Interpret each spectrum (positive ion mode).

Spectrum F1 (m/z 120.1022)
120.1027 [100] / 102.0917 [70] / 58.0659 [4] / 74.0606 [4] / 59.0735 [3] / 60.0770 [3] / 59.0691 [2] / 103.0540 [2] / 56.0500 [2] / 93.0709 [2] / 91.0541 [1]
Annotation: The ion is C5H14NO2+.
Ranked candidates for C5H13NO2 [M+H]+: 1-hydroxy-2-(trimethylazaniumyl)ethanolate, C[N+](C)(C)CC([O-])O, p=47%; not listed, p=53%

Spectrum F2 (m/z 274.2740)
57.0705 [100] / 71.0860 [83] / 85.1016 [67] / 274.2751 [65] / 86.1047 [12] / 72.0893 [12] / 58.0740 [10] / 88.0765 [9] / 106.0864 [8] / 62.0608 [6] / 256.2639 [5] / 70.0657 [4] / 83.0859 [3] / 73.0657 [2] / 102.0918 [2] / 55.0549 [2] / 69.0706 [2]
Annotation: Fragments: 85.1016 C6H13+, 71.0860 C5H11+, 57.0705 C4H9+. The ion is C16H36NO2+.

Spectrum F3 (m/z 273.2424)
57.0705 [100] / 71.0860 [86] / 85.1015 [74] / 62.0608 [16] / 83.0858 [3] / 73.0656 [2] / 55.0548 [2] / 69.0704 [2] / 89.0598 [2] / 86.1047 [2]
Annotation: Fragment formulas: 71.0860 C5H11+, 57.0705 C4H9+. Ion C16H33O3+, likely [M+H]+ of C16H32O3; structure open.

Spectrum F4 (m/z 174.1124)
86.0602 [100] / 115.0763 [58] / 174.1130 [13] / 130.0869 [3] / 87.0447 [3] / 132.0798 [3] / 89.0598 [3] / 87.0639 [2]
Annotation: Fragments: 115.0763 C6H11O2+, 86.0602 C4H8NO+. Ion C8H16NO3+, likely [M+H]+ of C8H15NO3; structure open.
Ranked candidates for C8H15NO3 [M+H]+: 2-acetamidoethyl butanoate, CCCC(=O)OCCNC(C)=O, p=15%; 2-acetamidoethyl 2-methylpropanoate, CC(=O)NCCOC(=O)C(C)C, p=4%; not listed, p=81%

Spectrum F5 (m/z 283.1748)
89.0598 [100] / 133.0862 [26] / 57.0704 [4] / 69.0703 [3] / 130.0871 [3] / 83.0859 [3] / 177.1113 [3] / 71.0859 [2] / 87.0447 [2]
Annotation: C12H26O7, seen as [M+H]+; assigned to Hexaethylene glycol, OCCOCCOCCOCCOCCOCCO. Class: Organooxygen compounds.
Ranked candidates for C12H26O7 [M+H]+: Hexaethylene glycol, OCCOCCOCCOCCOCCOCCO, p=92%; not listed, p=8%

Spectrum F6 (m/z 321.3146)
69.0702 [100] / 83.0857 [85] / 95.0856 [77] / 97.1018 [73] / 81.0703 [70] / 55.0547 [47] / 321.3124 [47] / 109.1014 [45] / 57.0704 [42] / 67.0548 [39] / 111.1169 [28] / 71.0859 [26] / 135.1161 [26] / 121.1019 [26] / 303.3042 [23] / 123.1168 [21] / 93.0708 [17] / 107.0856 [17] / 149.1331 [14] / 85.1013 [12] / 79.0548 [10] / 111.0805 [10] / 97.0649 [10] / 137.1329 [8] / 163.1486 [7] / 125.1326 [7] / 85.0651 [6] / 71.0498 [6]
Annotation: The ion is C22H41O+. Class: Fatty Acyls.

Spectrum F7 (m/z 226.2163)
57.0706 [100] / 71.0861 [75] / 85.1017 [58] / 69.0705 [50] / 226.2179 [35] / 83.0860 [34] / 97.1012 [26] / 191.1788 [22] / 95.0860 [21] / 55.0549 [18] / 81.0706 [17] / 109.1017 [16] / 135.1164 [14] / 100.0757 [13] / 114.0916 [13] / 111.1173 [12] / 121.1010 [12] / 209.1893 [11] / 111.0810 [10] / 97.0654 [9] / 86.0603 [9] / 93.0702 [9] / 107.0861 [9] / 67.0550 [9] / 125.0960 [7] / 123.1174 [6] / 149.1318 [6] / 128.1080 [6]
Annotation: The ion is C14H28NO+.

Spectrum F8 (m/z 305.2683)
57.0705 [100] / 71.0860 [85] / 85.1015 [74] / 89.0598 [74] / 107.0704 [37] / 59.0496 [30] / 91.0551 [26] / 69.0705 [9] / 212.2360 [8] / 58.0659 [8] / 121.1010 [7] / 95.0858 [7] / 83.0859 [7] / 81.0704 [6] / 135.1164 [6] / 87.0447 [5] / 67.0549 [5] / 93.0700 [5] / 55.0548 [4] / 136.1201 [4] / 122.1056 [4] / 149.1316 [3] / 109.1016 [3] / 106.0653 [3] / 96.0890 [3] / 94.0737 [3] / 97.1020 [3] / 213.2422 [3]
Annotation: Ion C17H37O4+, likely [M+H]+ of C17H36O4; structure open.
Ranked candidates for C17H36O4 [M+H]+: 2-[2-(2-undecoxyethoxy)ethoxy]ethanol, CCCCCCCCCCCOCCOCCOCCO, p=17%; 2-[2-[2-(8-methyldecoxy)ethoxy]ethoxy]ethanol, CCC(C)CCCCCCCOCCOCCOCCO, p=13%; not listed, p=70%

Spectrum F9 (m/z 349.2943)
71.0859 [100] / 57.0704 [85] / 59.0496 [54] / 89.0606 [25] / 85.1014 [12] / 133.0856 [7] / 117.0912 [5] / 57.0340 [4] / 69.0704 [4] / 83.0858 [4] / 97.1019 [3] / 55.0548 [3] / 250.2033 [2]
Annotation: Ion C19H41O5+, likely [M+H]+ of C19H40O5; structure open.

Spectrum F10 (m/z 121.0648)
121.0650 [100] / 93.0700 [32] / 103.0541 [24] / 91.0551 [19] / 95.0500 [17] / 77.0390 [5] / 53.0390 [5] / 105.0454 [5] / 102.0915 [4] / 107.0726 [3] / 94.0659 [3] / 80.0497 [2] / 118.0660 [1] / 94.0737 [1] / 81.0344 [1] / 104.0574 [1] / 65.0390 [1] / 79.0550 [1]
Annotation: The ion is C8H9O+.

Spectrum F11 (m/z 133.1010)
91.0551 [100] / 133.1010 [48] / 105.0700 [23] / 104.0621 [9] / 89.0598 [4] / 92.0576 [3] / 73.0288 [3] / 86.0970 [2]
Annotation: Assigned ions: 105.0700 C8H9+, 91.0551 C7H7+. The ion is C10H13+.

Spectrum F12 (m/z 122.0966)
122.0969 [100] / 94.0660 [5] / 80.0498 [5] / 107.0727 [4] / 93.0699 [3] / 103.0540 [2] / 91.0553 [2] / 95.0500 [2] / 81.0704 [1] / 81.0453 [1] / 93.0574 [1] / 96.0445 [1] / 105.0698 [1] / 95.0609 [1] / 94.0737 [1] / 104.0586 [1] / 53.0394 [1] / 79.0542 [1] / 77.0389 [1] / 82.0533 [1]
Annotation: The ion is C8H12N+.

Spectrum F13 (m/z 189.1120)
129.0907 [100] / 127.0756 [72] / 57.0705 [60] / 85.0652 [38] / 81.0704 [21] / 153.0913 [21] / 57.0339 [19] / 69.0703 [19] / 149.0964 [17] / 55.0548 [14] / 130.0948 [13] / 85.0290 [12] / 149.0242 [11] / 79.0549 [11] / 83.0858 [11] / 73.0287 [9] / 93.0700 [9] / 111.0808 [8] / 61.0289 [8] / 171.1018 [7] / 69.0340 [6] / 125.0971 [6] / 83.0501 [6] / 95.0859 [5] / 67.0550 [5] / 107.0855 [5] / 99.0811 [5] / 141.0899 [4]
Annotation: Fragment formulas: 129.0907 C7H13O2+, 127.0756 C7H11O2+, 85.0652 C5H9O+, 57.0705 C4H9+. The ion is C9H17O4+.

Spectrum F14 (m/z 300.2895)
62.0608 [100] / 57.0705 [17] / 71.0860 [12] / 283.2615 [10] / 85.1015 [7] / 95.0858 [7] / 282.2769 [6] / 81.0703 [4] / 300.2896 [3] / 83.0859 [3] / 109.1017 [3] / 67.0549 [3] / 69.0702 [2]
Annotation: Assigned ions: 62.0608 C2H8NO+, 57.0705 C4H9+. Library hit: Palmitoylethanolamide; C18H37NO2; [M+H]+; CCCCCCCCCCCCCCCC(=O)NCCO. Lipid shorthand: NAE 16:0. The spectrum does not place double bonds or branches. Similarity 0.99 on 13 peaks.

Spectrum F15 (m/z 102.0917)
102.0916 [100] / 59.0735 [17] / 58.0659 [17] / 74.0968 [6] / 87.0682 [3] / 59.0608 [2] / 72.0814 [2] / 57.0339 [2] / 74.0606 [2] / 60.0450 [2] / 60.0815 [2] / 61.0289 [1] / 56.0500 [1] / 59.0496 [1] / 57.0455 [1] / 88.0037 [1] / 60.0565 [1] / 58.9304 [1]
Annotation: Peaks explained: 74.0968 C4H12N+, 58.0659 C3H8N+. The ion is C5H12NO+. May be an in-source fragment.

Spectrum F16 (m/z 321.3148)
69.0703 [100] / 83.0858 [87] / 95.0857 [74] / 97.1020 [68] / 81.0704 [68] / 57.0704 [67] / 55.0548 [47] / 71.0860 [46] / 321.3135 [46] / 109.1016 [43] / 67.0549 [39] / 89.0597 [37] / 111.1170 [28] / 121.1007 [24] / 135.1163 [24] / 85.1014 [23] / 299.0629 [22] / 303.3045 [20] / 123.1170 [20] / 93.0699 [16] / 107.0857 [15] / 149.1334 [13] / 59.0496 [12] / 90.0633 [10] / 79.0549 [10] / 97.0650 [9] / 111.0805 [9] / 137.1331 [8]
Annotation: The ion is C22H41O+.

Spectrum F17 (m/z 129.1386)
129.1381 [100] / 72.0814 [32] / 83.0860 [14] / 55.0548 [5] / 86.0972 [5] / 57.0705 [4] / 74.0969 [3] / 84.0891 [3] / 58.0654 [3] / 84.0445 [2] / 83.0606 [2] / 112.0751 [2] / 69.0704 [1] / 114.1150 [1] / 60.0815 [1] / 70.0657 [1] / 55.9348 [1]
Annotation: Ion C7H17N2+, likely [M+H]+ of C7H16N2; structure open.

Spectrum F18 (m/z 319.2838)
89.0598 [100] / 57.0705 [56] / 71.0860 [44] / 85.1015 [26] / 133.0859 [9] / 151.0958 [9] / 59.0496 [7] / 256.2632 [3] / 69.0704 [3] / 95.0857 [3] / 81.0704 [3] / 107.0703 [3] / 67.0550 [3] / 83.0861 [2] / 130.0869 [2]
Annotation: Peaks explained: 85.1015 C6H13+, 71.0860 C5H11+, 69.0704 C5H9+, 59.0496 C3H7O+, 57.0705 C4H9+. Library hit: Triethylene Glycol Monododecyl Ether; C18H38O4; [M+H]+; C(CCCCCCCC)CCCOCCOCCOCCO. Chain, branch and double-bond positions are not determined. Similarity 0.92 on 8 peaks.

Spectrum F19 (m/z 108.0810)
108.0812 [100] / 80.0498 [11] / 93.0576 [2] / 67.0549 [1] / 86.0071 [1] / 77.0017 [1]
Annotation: Assigned ions: 80.0498 C5H6N+, 67.0549 C5H7+. The ion is C7H10N+.

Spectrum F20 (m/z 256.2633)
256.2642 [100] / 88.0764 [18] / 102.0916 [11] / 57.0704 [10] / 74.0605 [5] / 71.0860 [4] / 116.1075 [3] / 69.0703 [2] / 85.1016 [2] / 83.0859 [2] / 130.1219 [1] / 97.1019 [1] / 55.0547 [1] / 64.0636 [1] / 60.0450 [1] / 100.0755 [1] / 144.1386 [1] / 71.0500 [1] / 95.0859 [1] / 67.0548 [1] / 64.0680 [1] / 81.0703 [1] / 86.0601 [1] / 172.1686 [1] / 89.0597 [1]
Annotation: C16H33NO, seen as [M+H]+. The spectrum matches Palmitamide, CCCCCCCCCCCCCCCC(N)=O (MSI level 2). Branching and double-bond position are not determined by this spectrum. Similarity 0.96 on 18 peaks.

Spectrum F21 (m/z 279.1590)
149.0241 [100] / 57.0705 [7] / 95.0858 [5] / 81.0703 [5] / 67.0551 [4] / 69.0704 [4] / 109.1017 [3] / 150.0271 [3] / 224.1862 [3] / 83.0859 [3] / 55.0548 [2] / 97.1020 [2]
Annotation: C16H22O4, seen as [M+H]+. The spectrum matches Dibutyl phthalate, CCCCOC(=O)c1ccccc1C(=O)OCCCC (MSI level 2). The spectrum does not separate it from Diisobutyl phthalate (CC(C)COC(=O)c1ccccc1C(=O)OCC(C)C). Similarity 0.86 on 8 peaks.

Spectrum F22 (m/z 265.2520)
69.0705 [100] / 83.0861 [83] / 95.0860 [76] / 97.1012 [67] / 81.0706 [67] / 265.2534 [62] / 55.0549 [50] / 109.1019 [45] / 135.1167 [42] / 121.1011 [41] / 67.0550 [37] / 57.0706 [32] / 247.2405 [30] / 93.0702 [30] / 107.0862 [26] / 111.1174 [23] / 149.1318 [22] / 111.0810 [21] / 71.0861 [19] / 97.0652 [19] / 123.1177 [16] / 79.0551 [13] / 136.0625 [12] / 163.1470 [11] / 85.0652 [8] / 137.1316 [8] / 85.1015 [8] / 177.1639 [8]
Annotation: The ion is C18H33O+. Class: Fatty Acyls.

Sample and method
Species named by the depositors: Rattus norvegicus
Mass spectrometer: Thermo Q Exactive HF-X Orbitrap
Sample: method: positive ion mode, reversed phase HSS T3; material: Rat H9C2 cell line; chromatography: Reversed phase; ACQUITY UPLC HSS T3 (100 x 2.1mm,1.8um)
Study: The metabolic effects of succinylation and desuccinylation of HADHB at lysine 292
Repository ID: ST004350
